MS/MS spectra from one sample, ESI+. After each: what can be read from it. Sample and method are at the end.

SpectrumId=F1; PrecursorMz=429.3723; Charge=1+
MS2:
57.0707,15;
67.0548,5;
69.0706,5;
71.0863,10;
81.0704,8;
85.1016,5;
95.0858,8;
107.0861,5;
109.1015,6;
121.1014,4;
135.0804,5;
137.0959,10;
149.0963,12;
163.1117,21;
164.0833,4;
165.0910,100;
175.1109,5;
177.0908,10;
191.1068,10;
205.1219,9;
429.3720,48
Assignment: Ion formula C29H49O2+; adduct and structure open. Energy setting: 27.5.
Structure candidates for C29H48O2 [M+H]+, most likely first: Cc1c(C)c2c(c(C)c1O)CCC(C)(C=CCC(C)CCCC(C)CCCC(C)C)O2: 26%; other: 74%
Peaks: 57.0707: C4H9+; 67.0548: C5H7+; 69.0706: C5H9+; 71.0863: C5H11+; 81.0704: C6H9+; 85.1016: C6H13+; 95.0858: C7H11+; 107.0861: C8H11+; 109.1015: C8H13+; 121.1014: C9H13+; 135.0804: C9H11O+; 137.0959: C9H13O+; 149.0963: C10H13O+; 163.1117: C11H15O+; 165.0910: C10H13O2+; 175.1109: C12H15O+; 177.0908: C11H13O2+; 191.1068: C12H15O2+; 205.1219: C13H17O2+; 429.3720: precursor

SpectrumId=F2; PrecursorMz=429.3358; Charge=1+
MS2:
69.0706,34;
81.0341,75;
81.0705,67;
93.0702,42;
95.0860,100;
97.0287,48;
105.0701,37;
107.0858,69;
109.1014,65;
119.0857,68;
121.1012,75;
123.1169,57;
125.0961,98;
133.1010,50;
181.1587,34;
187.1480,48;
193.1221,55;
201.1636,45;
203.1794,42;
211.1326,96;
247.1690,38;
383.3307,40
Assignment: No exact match. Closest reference: 3-Hydroxy-11-ursen-28,13-olide, CC1CCC23CCC4(C)C5(C)CCC6C(C)(C)C(O)CCC6(C)C5C=CC4(OC2=O)C3C1C ([M+H]+ 455.3520), shifted by -26.0157 (-C2H2). Likely C28H44O3, observed as [M+H]+. The link is tentative. Energy setting: 27.5.
Peaks: 69.0706: C5H9+; 81.0705: C6H9+; 93.0702: C7H9+; 95.0860: C7H11+; 105.0701: C8H9+; 107.0858: C8H11+; 109.1014: C8H13+; 119.0857: C9H11+; 121.1012: C9H13+; 123.1169: C9H15+; 125.0961: C8H13O+; 133.1010: C10H13+; 181.1587: C12H21O+; 187.1480: C14H19+; 201.1636: C15H21+; 203.1794: C15H23+; 247.1690: C16H23O2+ (C12H22O lost); 383.3307: C27H43O+ (CH2O2 lost)

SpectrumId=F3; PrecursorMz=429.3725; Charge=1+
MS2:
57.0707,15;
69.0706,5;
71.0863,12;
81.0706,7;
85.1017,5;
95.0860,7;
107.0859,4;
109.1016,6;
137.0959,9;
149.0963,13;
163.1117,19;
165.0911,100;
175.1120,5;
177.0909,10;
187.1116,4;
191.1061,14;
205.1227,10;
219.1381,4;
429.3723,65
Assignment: Ion formula C29H49O2+; adduct and structure open. Class: Prenol lipids. Energy setting: 27.5.
Structure candidates, most likely first: Cc1c(C)c2c(c(C)c1O)C=CC(C)(CCCC(C)CCCC(C)CCCC(C)C)O2 as [M+H]+: 12%; Tocopherylquinone, CC1=C(C)C(=O)C(CCC(C)(O)CCCC(C)CCCC(C)CCCC(C)C)=C(C)C1=O as [M+H-H2O]+: 9%; Cc1c(C)c2c(c(C)c1O)CCC(C)(CCCC(C)CCCC(C)CCCC(C)(C)O)O2 as [M+H-H2O]+: 4%; 13-hydroxy-alpha-tocopherol, Cc1c(C)c2c(c(C)c1O)CCC(C)(CCCC(C)CCCC(C)CCCC(C)CO)O2 as [M+H-H2O]+: 3%; other: 72%
Peaks: 57.0707: C4H9+; 69.0706: C5H9+; 71.0863: C5H11+; 81.0706: C6H9+; 85.1017: C6H13+; 95.0860: C7H11+; 107.0859: C8H11+; 109.1016: C8H13+; 137.0959: C9H13O+; 149.0963: C10H13O+; 163.1117: C11H15O+; 165.0911: C10H13O2+; 175.1120: C12H15O+; 177.0909: C11H13O2+; 187.1116: C13H15O+; 191.1061: C12H15O2+; 205.1227: C13H17O2+; 219.1381: C14H19O2+; 429.3723: precursor
